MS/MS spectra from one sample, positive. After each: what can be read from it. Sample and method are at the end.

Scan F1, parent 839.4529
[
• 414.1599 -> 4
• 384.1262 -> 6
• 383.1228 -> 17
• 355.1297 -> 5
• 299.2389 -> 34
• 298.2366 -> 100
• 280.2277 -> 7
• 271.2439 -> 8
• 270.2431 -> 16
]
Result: [M+H]+ of C43H62N6O11: Arylomycin A4, CC(C)CCCCCCCCCC(=O)N(C)C(CO)C(=O)NC(C)C(=O)NCC(=O)N(C)C1C(=O)NC(C)C(=O)NC(C(=O)O)Cc2ccc(O)c(c2)-c2cc1ccc2O, or an isomer much like it. Class: Carboxylic acids and derivatives. Estimated probability 0.92. Elutes at 658 s.
Peak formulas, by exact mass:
270.2431 C16H32NO2+
280.2277 C17H30NO2+
298.2366 C17H32NO3+
Structure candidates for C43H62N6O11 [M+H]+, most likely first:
Arylomycin A4, CCC(C)CCCCCCCCC(=O)N(C)C(CO)C(=O)NC(C)C(=O)NCC(=O)N(C)C1C(=O)NC(C)C(=O)NC(C(=O)O)Cc2ccc(O)c(c2)-c2cc1ccc2O (0.50)
other (0.50)

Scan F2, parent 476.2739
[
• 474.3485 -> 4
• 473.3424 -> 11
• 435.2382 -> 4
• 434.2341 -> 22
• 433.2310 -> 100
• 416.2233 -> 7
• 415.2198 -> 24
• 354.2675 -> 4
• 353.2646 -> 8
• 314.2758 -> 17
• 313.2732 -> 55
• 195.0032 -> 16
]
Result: C21H44NO7P, [M+Na]+: LPE 16:0 or an isomer (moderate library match). Belongs to lysophosphatidylethanolamine. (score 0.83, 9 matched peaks). Elutes at 720 s.
Peak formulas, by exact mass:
195.0032 C3H9NaO6P+
313.2732 C19H37O3+
353.2646 C19H38NaO4+
415.2198 C19H37NaO6P+ (loss of C2H7NO)
433.2310 C19H39NaO7P+ (loss of C2H5N)

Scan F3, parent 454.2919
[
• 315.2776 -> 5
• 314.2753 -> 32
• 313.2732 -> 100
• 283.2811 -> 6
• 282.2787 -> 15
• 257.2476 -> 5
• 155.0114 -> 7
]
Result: lysophosphatidylethanolamine; LPE 16:0; C21H44NO7P; [M+H]+. Elutes at 721 s.
Peak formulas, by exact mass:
257.2476 C16H33O2+
282.2787 C18H36NO+
313.2732 C19H37O3+

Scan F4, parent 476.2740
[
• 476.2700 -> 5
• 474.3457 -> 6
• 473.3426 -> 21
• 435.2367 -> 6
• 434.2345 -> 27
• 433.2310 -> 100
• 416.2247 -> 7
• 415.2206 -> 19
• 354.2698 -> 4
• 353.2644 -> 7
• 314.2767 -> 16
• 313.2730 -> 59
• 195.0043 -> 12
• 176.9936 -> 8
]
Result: C21H44NO7P, [M+Na]+: LPE 16:0 or an isomer (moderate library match). Branching and the place of the chain on the backbone are not determined. Belongs to lysophosphatidylethanolamine. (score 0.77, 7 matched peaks). Elutes at 723 s.
Peak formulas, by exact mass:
313.2730 C19H37O3+
353.2644 C19H38NaO4+
415.2206 C19H37NaO6P+ (loss of C2H7NO)
433.2310 C19H39NaO7P+ (loss of C2H5N)

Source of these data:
Species: Streptomyces
Instrument: Bruker maXis ESI Quadrupole TOF
Run details: material: agar culture extract; extract: methanol, solid phase extraction; medium: YPM agar
